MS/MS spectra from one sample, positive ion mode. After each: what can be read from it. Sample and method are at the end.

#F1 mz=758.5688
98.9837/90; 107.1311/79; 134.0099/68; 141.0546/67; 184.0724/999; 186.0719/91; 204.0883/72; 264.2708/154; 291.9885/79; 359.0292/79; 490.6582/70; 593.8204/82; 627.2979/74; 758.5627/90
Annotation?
[M+H]+ of PC 34:2, C42H80NO8P (rule-based lipid annotation). Eluted at 6.9 min.
Peak formulas, by exact mass: m/z 758.5627 C42H81NO8P+ precursor; m/z 141.0546 C7H9O3+; m/z 98.9837 H4O4P+

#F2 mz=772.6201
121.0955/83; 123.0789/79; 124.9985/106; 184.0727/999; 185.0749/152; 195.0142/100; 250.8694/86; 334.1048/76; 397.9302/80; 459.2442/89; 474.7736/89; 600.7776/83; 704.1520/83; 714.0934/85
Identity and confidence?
Level 3: PC O-36:2 | C44H86NO7P | [M+H]+. Sum composition; the individual chains are not resolved. Eluted at 7.1 min.

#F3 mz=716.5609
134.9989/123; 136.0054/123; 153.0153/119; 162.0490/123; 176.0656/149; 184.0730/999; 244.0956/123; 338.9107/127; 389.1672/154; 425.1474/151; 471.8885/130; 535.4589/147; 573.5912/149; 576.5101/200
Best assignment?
Level 3: PC O-32:2 | C40H78NO7P | [M+H]+. Eluted at 7.5 min.
Peak formulas, by exact mass: m/z 576.5101 C33H71NO4P+ (C7H8O3 lost)

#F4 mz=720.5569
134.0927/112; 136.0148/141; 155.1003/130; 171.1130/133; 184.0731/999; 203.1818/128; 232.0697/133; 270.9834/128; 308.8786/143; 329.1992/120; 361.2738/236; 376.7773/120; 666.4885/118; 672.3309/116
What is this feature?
Level 3: PC 31:0 | C39H78NO8P | [M+H]+. Eluted at 7.8 min.
Peak formulas, by exact mass: m/z 361.2738 C23H37O3+; m/z 329.1992 C20H27NO3+•; m/z 136.0148 C3H7NO3P+

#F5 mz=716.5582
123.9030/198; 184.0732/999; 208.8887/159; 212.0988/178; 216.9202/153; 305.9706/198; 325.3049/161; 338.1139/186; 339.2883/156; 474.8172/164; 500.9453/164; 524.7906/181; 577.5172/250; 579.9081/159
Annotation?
Level 3: PC O-32:2 | C40H78NO7P | [M+H]+. Eluted at 8.1 min.
Peak formulas, by exact mass: m/z 577.5172 C37H69O4+ (C3H10NO3P lost); m/z 339.2883 C21H39O3+

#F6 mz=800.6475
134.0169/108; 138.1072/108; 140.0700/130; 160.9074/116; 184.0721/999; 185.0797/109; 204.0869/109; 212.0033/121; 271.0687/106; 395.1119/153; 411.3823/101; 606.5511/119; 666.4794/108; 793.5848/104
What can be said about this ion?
[M+H]+ of PC O-38:2, C46H90NO7P (rule-based lipid annotation). Eluted at 8.2 min.
Peak formulas, by exact mass: m/z 411.3823 C26H51O3+; m/z 185.0797 C9H13O4+; m/z 140.0700 C7H10NO2+

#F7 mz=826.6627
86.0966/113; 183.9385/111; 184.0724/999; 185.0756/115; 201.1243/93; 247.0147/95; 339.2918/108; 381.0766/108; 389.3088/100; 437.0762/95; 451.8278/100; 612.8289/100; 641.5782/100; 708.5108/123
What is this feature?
[M+H]+ of PC O-40:3, C48H92NO7P (rule-based lipid annotation). Eluted at 8.6 min.
Peak formulas, by exact mass: m/z 339.2918 C24H37N+•; m/z 86.0966 C5H12N+

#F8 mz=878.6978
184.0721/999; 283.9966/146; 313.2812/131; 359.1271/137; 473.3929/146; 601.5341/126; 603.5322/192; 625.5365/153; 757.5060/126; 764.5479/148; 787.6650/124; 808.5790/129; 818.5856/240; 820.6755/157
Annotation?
Level 3: PC O-44:5 | C52H96NO7P | [M+H]+. Sum composition; the individual chains are not resolved. Eluted at 8.7 min.
Peak formulas, by exact mass: m/z 820.6755 C50H93O6P+•; m/z 603.5322 C39H71O4+; m/z 601.5341 C36H74O4P+

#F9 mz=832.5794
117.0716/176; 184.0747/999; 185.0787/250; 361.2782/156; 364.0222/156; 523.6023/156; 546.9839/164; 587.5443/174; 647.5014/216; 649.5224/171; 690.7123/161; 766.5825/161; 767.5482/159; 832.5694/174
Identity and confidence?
phosphatidylcholine; PC 40:7; C48H82NO8P; [M+H]+. Eluted at 9.2 min.
Peak formulas, by exact mass: m/z 361.2782 C26H35N+•

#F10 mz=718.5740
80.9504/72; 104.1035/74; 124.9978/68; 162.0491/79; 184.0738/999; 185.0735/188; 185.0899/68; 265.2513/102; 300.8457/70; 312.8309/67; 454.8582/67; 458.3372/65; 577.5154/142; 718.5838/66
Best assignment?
Lipid: PC O-32:1 (C40H80NO7P, [M+H]+). Eluted at 9.2 min.
Peak formulas, by exact mass: m/z 577.5154 C37H69O4+ (C3H12NO3P lost); m/z 458.3372 C25H49NO4P+; m/z 265.2513 C18H33O+

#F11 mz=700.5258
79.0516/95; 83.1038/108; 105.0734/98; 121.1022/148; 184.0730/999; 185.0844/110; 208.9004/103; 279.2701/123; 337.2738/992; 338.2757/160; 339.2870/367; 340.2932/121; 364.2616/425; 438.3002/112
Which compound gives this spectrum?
Ion formula C39H75NO7P+; adduct and structure open. Likely class: Glycerophospholipids. Estimated probability 0.98. Eluted at 9.3 min.
Peak formulas, by exact mass: m/z 438.3002 C21H45NO6P+; m/z 339.2870 C21H39O3+; m/z 337.2738 C21H37O3+; m/z 279.2701 C19H35O+; m/z 185.0844 C12H11NO+•; m/z 121.1022 C9H13+

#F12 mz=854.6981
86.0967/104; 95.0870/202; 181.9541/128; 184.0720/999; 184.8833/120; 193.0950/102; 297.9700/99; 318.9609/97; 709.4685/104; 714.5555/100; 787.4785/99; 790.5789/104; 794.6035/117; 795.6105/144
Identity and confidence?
[M+H]+ of PC O-42:3, C50H96NO7P (rule-based lipid annotation). Eluted at 9.4 min.
Peak formulas, by exact mass: m/z 86.0967 C5H12N+

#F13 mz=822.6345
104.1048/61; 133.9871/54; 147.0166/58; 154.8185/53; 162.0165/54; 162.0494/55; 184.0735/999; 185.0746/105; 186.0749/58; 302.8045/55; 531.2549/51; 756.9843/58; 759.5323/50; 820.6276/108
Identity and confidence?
[M+H]+ of PC O-40:5, C48H88NO7P (rule-based lipid annotation). Eluted at 9.4 min.
Peak formulas, by exact mass: m/z 186.0749 C8H12NO4+; m/z 162.0165 CH9NO6P+

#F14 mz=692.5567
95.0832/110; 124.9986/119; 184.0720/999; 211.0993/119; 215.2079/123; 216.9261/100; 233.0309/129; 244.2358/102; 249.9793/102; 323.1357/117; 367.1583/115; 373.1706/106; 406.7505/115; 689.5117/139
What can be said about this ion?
[M+H]+ of PC O-30:0, C38H78NO7P (rule-based lipid annotation). Eluted at 9.6 min.

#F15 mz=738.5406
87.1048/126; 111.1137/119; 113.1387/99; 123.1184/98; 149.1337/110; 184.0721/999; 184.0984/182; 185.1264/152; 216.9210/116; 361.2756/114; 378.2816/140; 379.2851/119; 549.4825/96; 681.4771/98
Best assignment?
[M+H]+ of PC O-34:5, C42H76NO7P (rule-based lipid annotation). Sum composition; the individual chains are not resolved. Eluted at 9.7 min.
Peak formulas, by exact mass: m/z 379.2851 C23H39O4+; m/z 378.2816 C26H36NO+; m/z 361.2756 C23H37O3+

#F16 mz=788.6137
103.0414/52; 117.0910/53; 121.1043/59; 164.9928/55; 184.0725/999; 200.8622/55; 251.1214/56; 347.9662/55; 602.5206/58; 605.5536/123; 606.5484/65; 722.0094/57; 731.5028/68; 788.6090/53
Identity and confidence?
Level 3: PC 36:1 | C44H86NO8P | [M+H]+. Eluted at 10.1 min.
Peak formulas, by exact mass: m/z 788.6090 C44H87NO8P+ precursor; m/z 606.5484 C38H72NO4+ (C6H15O4P lost); m/z 117.0910 C6H13O2+

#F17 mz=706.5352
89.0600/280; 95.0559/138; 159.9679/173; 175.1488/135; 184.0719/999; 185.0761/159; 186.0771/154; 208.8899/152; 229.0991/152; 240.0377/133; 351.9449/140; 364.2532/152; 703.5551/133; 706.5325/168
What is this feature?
Level 3: PC 30:0 | C38H76NO8P | [M+H]+. Eluted at 10.3 min.
Peak formulas, by exact mass: m/z 706.5325 C38H77NO8P+ precursor; m/z 229.0991 C11H18O3P+; m/z 175.1488 C13H19+

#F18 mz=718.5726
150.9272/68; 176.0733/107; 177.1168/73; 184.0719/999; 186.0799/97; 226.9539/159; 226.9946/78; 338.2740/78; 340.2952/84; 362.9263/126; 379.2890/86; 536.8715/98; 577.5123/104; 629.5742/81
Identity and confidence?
ether phosphatidylcholine; PC O-32:1; C40H80NO7P; [M+H]+. Eluted at 13.3 min.

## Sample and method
Mass spectrometer: maXis
Preparation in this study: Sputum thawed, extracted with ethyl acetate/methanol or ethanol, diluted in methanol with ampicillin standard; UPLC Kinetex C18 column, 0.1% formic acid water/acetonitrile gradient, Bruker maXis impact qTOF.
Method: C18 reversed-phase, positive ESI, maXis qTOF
Run type: pooled QC
Project: Cross Sectional CF Sputum Samples
